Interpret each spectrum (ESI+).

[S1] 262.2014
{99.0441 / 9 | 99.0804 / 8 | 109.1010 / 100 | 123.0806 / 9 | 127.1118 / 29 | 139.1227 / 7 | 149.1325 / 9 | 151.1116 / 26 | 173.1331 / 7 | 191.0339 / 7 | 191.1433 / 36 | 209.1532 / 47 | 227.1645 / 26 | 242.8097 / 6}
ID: Likely formula C13H24O4 ([M+NH4]+, ion C13H28NO4+). Retention time: 495 s.
Fragment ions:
  m/z 99.0441 C5H7O2+
  m/z 99.0804 C6H11O+
  m/z 109.1010 C8H13+
  m/z 123.0806 C8H11O+
  m/z 127.1118 C8H15O+
  m/z 149.1325 C11H17+
  m/z 151.1116 C10H15O+
  m/z 173.1331 C13H17+
  m/z 191.1433 C13H19O+
  m/z 209.1532 C13H21O2+
  m/z 227.1645 C13H23O3+

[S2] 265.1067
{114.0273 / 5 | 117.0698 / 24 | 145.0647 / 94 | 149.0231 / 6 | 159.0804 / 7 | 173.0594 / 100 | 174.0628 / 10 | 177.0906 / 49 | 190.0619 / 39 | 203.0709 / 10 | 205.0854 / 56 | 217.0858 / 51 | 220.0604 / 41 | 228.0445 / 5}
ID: The ion is C14H17O5+. Retention time: 536 s.
Fragment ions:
  m/z 117.0698 C9H9+
  m/z 145.0647 C10H9O+
  m/z 149.0231 C8H5O3+
  m/z 159.0804 C11H11O+
  m/z 173.0594 C11H9O2+
  m/z 177.0906 C11H13O2+
  m/z 190.0619 C11H10O3+•
  m/z 203.0709 C12H11O3+
  m/z 205.0854 C12H13O3+
  m/z 217.0858 C13H13O3+

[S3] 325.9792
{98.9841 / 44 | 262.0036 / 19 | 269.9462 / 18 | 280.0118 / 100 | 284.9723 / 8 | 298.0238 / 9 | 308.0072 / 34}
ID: Not annotated. Retention time: 439 s.

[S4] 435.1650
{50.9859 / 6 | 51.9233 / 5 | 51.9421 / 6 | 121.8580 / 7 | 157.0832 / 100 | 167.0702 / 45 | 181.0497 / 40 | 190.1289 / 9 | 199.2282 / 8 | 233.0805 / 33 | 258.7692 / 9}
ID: No confident match or formula. Retention time: 517 s.

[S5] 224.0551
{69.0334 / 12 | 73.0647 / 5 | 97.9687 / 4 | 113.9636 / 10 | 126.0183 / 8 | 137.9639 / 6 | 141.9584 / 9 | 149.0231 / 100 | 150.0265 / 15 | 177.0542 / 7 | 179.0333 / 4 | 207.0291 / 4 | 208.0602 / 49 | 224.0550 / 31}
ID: The ion is C10H10NO5+. Retention time: 477 s.
Fragment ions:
  m/z 69.0334 C4H5O+
  m/z 126.0183 C5H4NO3+
  m/z 149.0231 C8H5O3+
  m/z 179.0333 C9H7O4+
  m/z 224.0550 C10H10NO5+ (precursor)

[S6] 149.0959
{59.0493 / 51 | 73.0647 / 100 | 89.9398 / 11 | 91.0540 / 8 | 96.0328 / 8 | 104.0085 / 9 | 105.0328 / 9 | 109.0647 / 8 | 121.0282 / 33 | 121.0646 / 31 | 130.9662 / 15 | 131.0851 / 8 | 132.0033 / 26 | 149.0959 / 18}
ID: The ion is C10H13O+. Retention time: 479 s.
Fragment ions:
  m/z 59.0493 C3H7O+
  m/z 73.0647 C4H9O+
  m/z 91.0540 C7H7+
  m/z 105.0328 C7H5O+
  m/z 109.0647 C7H9O+
  m/z 121.0646 C8H9O+
  m/z 131.0851 C10H11+
  m/z 149.0959 C10H13O+ (precursor)

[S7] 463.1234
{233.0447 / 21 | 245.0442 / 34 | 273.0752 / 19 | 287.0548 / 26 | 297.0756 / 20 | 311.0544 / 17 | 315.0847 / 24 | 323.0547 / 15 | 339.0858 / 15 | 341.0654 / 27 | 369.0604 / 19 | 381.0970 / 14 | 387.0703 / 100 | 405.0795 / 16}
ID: The ion is C22H23O11+. Retention time: 577 s.
Fragment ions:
  m/z 233.0447 C12H9O5+
  m/z 245.0442 C13H9O5+
  m/z 273.0752 C15H13O5+
  m/z 287.0548 C15H11O6+
  m/z 297.0756 C17H13O5+
  m/z 311.0544 C17H11O6+
  m/z 315.0847 C17H15O6+
  m/z 339.0858 C19H15O6+
  m/z 341.0654 C18H13O7+
  m/z 369.0604 C19H13O8+
  m/z 381.0970 C21H17O7+
  m/z 387.0703 C19H15O9+
  m/z 405.0795 C19H17O10+

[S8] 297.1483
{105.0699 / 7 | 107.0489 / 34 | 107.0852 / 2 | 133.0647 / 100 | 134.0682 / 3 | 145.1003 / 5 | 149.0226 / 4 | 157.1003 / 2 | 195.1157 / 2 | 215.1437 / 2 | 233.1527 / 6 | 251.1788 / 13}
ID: The ion is C19H21O3+. Retention time: 597 s.
Fragment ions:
  m/z 105.0699 C8H9+
  m/z 107.0489 C7H7O+
  m/z 133.0647 C9H9O+
  m/z 145.1003 C11H13+

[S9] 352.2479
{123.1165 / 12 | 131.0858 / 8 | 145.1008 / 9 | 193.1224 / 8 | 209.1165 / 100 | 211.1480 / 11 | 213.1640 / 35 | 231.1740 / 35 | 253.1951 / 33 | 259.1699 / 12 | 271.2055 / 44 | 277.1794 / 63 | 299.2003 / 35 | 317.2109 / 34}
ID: Likely formula C20H30O4 ([M+NH4]+, ion C20H34NO4+). Retention time: 579 s.
Fragment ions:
  m/z 123.1165 C9H15+
  m/z 131.0858 C10H11+
  m/z 145.1008 C11H13+
  m/z 193.1224 C12H17O2+
  m/z 209.1165 C12H17O3+
  m/z 231.1740 C16H23O+
  m/z 253.1951 C19H25+
  m/z 259.1699 C17H23O2+
  m/z 271.2055 C19H27O+
  m/z 277.1794 C17H25O3+
  m/z 299.2003 C20H27O2+
  m/z 317.2109 C20H29O3+

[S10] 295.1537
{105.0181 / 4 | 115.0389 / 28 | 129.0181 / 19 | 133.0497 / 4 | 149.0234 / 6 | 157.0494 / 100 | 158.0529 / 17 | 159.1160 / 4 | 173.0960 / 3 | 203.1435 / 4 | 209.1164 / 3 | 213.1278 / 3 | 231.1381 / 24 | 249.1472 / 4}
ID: Likely formula C16H22O5 ([M+H]+, ion C16H23O5+). Retention time: 577 s.
Fragment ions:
  m/z 115.0389 C5H7O3+
  m/z 129.0181 C5H5O4+
  m/z 149.0234 C8H5O3+
  m/z 157.0494 C7H9O4+
  m/z 203.1435 C14H19O+
  m/z 231.1381 C15H19O2+
  m/z 249.1472 C15H21O3+

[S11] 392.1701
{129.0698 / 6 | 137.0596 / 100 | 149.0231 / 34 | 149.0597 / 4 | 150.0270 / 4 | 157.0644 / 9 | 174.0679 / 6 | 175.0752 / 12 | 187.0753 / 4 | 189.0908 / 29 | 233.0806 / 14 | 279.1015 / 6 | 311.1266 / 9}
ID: Formula C20H22O7, ion [M+NH4]+. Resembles Nortrachelogenin (COc1cc(CC2COC(=O)C2(O)Cc2ccc(O)c(OC)c2)ccc1O) but not peak for peak; possibly an isomer. Retention time: 590 s.
Fragment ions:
  m/z 129.0698 C10H9+
  m/z 137.0596 C8H9O2+
  m/z 149.0597 C9H9O2+
  m/z 157.0644 C11H9O+
  m/z 175.0752 C11H11O2+
  m/z 187.0753 C12H11O2+
  m/z 189.0908 C12H13O2+
  m/z 233.0806 C13H13O4+
  m/z 279.1015 C18H15O3+
  m/z 311.1266 C19H19O4+

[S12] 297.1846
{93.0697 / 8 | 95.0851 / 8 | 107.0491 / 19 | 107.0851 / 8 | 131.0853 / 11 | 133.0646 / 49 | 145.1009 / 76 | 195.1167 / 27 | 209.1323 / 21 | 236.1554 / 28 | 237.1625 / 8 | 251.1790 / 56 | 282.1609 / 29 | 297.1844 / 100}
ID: The ion is C20H25O2+. Retention time: 600 s.
Fragment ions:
  m/z 93.0697 C7H9+
  m/z 95.0851 C7H11+
  m/z 107.0491 C7H7O+
  m/z 107.0851 C8H11+
  m/z 131.0853 C10H11+
  m/z 133.0646 C9H9O+
  m/z 145.1009 C11H13+
  m/z 195.1167 C15H15+
  m/z 209.1323 C16H17+
  m/z 236.1554 C18H20+•
  m/z 237.1625 C18H21+
  m/z 251.1790 C19H23+
  m/z 282.1609 C19H22O2+•
  m/z 297.1844 C20H25O2+ (precursor)

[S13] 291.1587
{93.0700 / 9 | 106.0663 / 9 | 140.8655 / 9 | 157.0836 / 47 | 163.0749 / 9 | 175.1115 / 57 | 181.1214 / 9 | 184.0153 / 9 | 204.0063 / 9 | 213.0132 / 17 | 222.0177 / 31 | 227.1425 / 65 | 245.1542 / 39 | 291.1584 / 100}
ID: The ion is C17H23O4+. Retention time: 572 s.
Fragment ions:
  m/z 93.0700 C7H9+
  m/z 163.0749 C10H11O2+
  m/z 175.1115 C12H15O+
  m/z 181.1214 C11H17O2+
  m/z 227.1425 C16H19O+
  m/z 245.1542 C16H21O2+
  m/z 291.1584 C17H23O4+ (precursor)

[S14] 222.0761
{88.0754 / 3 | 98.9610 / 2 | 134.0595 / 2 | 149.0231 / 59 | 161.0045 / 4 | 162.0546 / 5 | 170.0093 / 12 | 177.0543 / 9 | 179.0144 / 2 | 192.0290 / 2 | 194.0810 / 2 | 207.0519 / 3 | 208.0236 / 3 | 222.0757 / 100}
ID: The ion is C11H12NO4+. Retention time: 445 s.
Fragment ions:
  m/z 149.0231 C8H5O3+
  m/z 162.0546 C9H8NO2+
  m/z 177.0543 C10H9O3+
  m/z 222.0757 C11H12NO4+ (precursor)

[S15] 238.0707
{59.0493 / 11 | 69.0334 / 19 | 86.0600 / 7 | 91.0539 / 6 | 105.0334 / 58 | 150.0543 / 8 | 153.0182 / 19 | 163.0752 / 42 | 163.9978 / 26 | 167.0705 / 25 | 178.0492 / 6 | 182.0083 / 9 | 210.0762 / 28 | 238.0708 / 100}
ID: Likely formula C11H11NO5 ([M+H]+, ion C11H12NO5+). Retention time: 426 s.
Fragment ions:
  m/z 59.0493 C3H7O+
  m/z 69.0334 C4H5O+
  m/z 86.0600 C4H8NO+
  m/z 91.0539 C7H7+
  m/z 105.0334 C7H5O+
  m/z 150.0543 C8H8NO2+
  m/z 153.0182 C7H5O4+
  m/z 163.0752 C10H11O2+
  m/z 167.0705 C9H11O3+
  m/z 178.0492 C9H8NO3+
  m/z 182.0083 C7H4NO5+
  m/z 210.0762 C10H12NO4+
  m/z 238.0708 C11H12NO5+ (precursor)

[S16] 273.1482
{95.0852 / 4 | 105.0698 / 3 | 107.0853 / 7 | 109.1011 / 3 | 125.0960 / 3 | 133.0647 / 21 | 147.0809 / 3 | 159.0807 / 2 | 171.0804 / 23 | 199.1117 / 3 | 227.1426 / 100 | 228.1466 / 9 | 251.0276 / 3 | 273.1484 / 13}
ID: The ion is C17H21O3+. Retention time: 598 s.
Fragment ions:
  m/z 95.0852 C7H11+
  m/z 107.0853 C8H11+
  m/z 133.0647 C9H9O+
  m/z 171.0804 C12H11O+
  m/z 227.1426 C16H19O+
  m/z 273.1484 C17H21O3+ (precursor)

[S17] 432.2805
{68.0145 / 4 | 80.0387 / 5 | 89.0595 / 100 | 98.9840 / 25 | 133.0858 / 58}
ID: The ion is C18H42NO10+. Retention time: 403 s.
Fragment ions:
  m/z 89.0595 C4H9O2+
  m/z 133.0858 C6H13O3+

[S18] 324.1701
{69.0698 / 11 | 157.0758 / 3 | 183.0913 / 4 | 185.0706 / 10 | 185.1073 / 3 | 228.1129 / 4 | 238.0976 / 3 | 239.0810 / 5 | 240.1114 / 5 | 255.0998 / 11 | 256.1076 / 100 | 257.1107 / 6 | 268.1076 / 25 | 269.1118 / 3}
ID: Putatively neoechinulin A (C19H21N3O2, [M+H]+): C=CC(C)(C)c1[nH]c2ccccc2c1C=C1NC(=O)C(C)NC1=O Ambiguous: C=CC(C)(C)c1[nH]c2ccccc2c1Cc1[nH]c(=O)c(C)nc1O fits too. Belongs to Carboxylic acids and derivatives. Retention time: 605 s.
Fragment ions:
  m/z 69.0698 C5H9+
  m/z 157.0758 C10H9N2+
  m/z 183.0913 C12H11N2+
  m/z 185.0706 C11H9N2O+
  m/z 185.1073 C12H13N2+
  m/z 228.1129 C13H14N3O+
  m/z 238.0976 C14H12N3O+
  m/z 239.0810 C14H11N2O2+
  m/z 255.0998 C14H13N3O2+•
  m/z 256.1076 C14H14N3O2+
  m/z 268.1076 C15H14N3O2+

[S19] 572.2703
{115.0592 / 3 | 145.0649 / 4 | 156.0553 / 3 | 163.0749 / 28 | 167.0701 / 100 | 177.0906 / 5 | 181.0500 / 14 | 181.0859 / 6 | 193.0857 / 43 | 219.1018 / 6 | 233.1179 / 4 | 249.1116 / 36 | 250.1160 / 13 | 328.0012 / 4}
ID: Likely formula C27H38O12 ([M+NH4]+, ion C27H42NO12+). Retention time: 528 s.
Fragment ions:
  m/z 145.0649 C10H9O+
  m/z 163.0749 C10H11O2+
  m/z 167.0701 C9H11O3+
  m/z 177.0906 C11H13O2+
  m/z 181.0500 C9H9O4+
  m/z 181.0859 C10H13O3+
  m/z 193.0857 C11H13O3+
  m/z 219.1018 C13H15O3+
  m/z 233.1179 C14H17O3+
  m/z 249.1116 C14H17O4+
Candidates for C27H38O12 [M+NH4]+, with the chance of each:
  0.44 Ssioriside, COc1cc(CC(CO)C(COC2OCC(O)C(O)C2O)Cc2cc(OC)c(O)c(OC)c2)cc(OC)c1O
  0.56 none of these

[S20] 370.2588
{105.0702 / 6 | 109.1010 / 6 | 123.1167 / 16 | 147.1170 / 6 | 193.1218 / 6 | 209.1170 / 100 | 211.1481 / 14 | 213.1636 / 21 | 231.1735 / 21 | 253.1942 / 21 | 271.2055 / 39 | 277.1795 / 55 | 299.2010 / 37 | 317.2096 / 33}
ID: Likely formula C20H32O5 ([M+NH4]+, ion C20H36NO5+). Retention time: 578 s.
Fragment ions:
  m/z 105.0702 C8H9+
  m/z 109.1010 C8H13+
  m/z 123.1167 C9H15+
  m/z 147.1170 C11H15+
  m/z 193.1218 C12H17O2+
  m/z 209.1170 C12H17O3+
  m/z 253.1942 C19H25+
  m/z 271.2055 C19H27O+
  m/z 277.1795 C17H25O3+
  m/z 299.2010 C20H27O2+
  m/z 317.2096 C20H29O3+

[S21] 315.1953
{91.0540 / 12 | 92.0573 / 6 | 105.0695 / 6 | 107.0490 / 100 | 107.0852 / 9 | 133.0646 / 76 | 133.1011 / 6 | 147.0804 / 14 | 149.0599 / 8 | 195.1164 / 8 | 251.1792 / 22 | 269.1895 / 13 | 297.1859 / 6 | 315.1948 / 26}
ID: The ion is C20H27O3+. Retention time: 598 s.
Fragment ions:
  m/z 91.0540 C7H7+
  m/z 105.0695 C8H9+
  m/z 107.0490 C7H7O+
  m/z 107.0852 C8H11+
  m/z 133.0646 C9H9O+
  m/z 133.1011 C10H13+
  m/z 147.0804 C10H11O+
  m/z 149.0599 C9H9O2+
  m/z 195.1164 C15H15+
  m/z 251.1792 C19H23+
  m/z 269.1895 C19H25O+
  m/z 297.1859 C20H25O2+
  m/z 315.1948 C20H27O3+ (precursor)

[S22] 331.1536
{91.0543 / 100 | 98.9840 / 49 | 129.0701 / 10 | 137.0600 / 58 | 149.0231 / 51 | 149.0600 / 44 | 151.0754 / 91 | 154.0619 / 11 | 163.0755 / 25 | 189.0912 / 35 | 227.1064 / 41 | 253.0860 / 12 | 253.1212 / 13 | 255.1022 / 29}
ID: Likely formula C19H22O5 ([M+H]+, ion C19H23O5+). Retention time: 577 s.
Fragment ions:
  m/z 91.0543 C7H7+
  m/z 129.0701 C10H9+
  m/z 137.0600 C8H9O2+
  m/z 149.0231 C8H5O3+
  m/z 149.0600 C9H9O2+
  m/z 151.0754 C9H11O2+
  m/z 154.0619 C8H10O3+•
  m/z 163.0755 C10H11O2+
  m/z 189.0912 C12H13O2+
  m/z 227.1064 C15H15O2+
  m/z 253.0860 C16H13O3+
  m/z 253.1212 C17H17O2+
  m/z 255.1022 C16H15O3+

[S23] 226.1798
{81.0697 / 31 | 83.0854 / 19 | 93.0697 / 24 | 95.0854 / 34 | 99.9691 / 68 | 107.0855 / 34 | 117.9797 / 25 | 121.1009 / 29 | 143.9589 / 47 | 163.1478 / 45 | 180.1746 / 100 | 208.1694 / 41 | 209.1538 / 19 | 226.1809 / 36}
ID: The ion is C13H24NO2+. Retention time: 602 s.
Fragment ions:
  m/z 81.0697 C6H9+
  m/z 83.0854 C6H11+
  m/z 93.0697 C7H9+
  m/z 95.0854 C7H11+
  m/z 107.0855 C8H11+
  m/z 121.1009 C9H13+
  m/z 163.1478 C12H19+
  m/z 180.1746 C12H22N+
  m/z 208.1694 C13H22NO+
  m/z 209.1538 C13H21O2+
  m/z 226.1809 C13H24NO2+ (precursor)

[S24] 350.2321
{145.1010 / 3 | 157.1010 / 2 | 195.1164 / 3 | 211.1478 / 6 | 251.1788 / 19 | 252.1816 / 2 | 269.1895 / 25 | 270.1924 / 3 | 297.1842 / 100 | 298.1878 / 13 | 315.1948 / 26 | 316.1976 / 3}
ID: Likely formula C20H28O4 ([M+NH4]+, ion C20H32NO4+). Retention time: 603 s.
Fragment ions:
  m/z 251.1788 C19H23+
  m/z 269.1895 C19H25O+
  m/z 297.1842 C20H25O2+
  m/z 315.1948 C20H27O3+
Candidates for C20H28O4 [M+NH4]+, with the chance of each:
  0.05 CC(C)(O)c1ccc2c(c1)C(O)CC1C(C)(C(=O)O)CCCC21C
  0.03 C=C1C(O)CCC2(CO)CCC34C(=O)OC(CC3C)C3CC1C2C34
  0.03 7beta,12alpha-Dihydroxykaurenolide, C=C1CC23CC1C(O)CC2C1(C)CCCC2(C)C(=O)OC(C21)C3O
  0.89 none of these

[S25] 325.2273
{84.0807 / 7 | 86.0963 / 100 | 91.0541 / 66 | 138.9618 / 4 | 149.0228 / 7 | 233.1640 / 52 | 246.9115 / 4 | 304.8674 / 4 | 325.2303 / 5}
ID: The ion is C21H29N2O+. Class: Carboxylic acids and derivatives. Retention time: 547 s.
Fragment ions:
  m/z 84.0807 C5H10N+
  m/z 86.0963 C5H12N+
  m/z 91.0541 C7H7+
  m/z 233.1640 C14H21N2O+
  m/z 325.2303 C21H29N2O+ (precursor)

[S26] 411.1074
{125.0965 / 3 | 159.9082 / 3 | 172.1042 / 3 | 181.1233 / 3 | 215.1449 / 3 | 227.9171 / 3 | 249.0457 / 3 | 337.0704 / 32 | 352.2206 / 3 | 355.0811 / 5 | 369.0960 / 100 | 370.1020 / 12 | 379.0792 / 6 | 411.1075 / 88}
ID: Likely formula C22H18O8 ([M+H]+, ion C22H19O8+). Retention time: 596 s.
Fragment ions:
  m/z 337.0704 C19H13O6+
  m/z 355.0811 C19H15O7+
  m/z 369.0960 C20H17O7+
  m/z 379.0792 C21H15O7+
  m/z 411.1075 C22H19O8+ (precursor)
Candidates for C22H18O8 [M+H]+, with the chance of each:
  0.17 Orlandin, COc1cc(=O)oc2c(-c3c(O)cc(C)c4c(OC)cc(=O)oc34)c(O)cc(C)c12
  0.09 COc1cc(C)c2c(O)cc(=O)oc2c1-c1c(OC)cc(C)c2c(O)cc(=O)oc12
  0.04 COc1cc(C)c2c(OC)cc(=O)oc2c1-c1c(O)cc(C)c2c(O)cc(=O)oc12 (in silico)
  0.70 none of these

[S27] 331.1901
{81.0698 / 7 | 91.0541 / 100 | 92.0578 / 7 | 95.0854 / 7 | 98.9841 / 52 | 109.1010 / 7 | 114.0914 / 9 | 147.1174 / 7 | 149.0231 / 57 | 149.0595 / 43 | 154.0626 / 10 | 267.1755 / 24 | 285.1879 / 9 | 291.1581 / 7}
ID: The ion is C20H27O4+. Retention time: 568 s.
Fragment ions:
  m/z 81.0698 C6H9+
  m/z 91.0541 C7H7+
  m/z 95.0854 C7H11+
  m/z 109.1010 C8H13+
  m/z 147.1174 C11H15+
  m/z 149.0231 C8H5O3+
  m/z 149.0595 C9H9O2+
  m/z 267.1755 C19H23O+
  m/z 291.1581 C17H23O4+

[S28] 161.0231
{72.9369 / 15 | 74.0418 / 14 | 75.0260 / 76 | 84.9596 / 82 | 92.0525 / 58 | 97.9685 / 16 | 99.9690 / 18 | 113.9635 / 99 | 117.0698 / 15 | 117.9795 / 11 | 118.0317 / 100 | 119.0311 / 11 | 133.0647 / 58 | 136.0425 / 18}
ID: Unassigned. Retention time: 427 s.

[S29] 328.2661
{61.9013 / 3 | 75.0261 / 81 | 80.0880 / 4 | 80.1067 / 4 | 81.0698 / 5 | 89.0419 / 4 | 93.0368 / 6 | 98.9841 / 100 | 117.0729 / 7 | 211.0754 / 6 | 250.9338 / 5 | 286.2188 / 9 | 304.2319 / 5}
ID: Not annotated. Retention time: 585 s.

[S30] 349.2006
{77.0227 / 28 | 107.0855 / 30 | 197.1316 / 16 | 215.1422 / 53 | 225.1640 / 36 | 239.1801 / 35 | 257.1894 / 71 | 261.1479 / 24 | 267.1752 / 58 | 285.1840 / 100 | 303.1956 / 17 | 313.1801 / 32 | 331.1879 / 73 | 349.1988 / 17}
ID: Likely formula C20H28O5 ([M+H]+, ion C20H29O5+). Retention time: 596 s.
Fragment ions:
  m/z 77.0227 C2H5O3+
  m/z 107.0855 C8H11+
  m/z 197.1316 C15H17+
  m/z 215.1422 C15H19O+
  m/z 225.1640 C17H21+
  m/z 239.1801 C18H23+
  m/z 257.1894 C18H25O+
  m/z 261.1479 C16H21O3+
  m/z 267.1752 C19H23O+
  m/z 285.1840 C19H25O2+
  m/z 303.1956 C19H27O3+
  m/z 313.1801 C20H25O3+
  m/z 349.1988 C20H29O5+ (precursor)

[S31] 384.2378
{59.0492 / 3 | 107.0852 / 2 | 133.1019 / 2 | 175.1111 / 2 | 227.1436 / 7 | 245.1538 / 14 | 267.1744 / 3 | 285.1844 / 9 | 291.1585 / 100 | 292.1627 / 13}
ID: Likely formula C20H30O6 ([M+NH4]+, ion C20H34NO6+). Retention time: 567 s.
Fragment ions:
  m/z 285.1844 C19H25O2+
  m/z 291.1585 C17H23O4+

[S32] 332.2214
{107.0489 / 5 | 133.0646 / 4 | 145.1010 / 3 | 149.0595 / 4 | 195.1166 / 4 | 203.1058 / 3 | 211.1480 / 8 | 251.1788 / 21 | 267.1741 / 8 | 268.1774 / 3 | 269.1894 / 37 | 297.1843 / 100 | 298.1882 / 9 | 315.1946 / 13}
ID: The ion is C20H30NO3+. Retention time: 603 s.
Fragment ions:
  m/z 107.0489 C7H7O+
  m/z 133.0646 C9H9O+
  m/z 149.0595 C9H9O2+
  m/z 211.1480 C16H19+
  m/z 251.1788 C19H23+
  m/z 267.1741 C19H23O+
  m/z 269.1894 C19H25O+
  m/z 297.1843 C20H25O2+
  m/z 315.1946 C20H27O3+

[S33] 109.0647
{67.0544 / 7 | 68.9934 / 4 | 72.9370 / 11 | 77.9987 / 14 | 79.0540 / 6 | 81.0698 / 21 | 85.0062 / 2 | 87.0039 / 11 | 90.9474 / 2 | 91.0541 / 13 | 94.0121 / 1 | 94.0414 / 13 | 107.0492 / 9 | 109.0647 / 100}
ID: The ion is C7H9O+. Possibly formed in the source. Retention time: 586 s.
Fragment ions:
  m/z 67.0544 C5H7+
  m/z 79.0540 C6H7+
  m/z 81.0698 C6H9+
  m/z 91.0541 C7H7+
  m/z 94.0414 C6H6O+•
  m/z 109.0647 C7H9O+ (precursor)

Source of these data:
Listed for the study as a whole: Aspergillaceae sp., Meruliaceae sp.
Mass spectrometer: Q Exactive Plus
Extract: ethanol swab extract
Method: reverse phase LC-MS/MS, Q Exactive Plus
Material: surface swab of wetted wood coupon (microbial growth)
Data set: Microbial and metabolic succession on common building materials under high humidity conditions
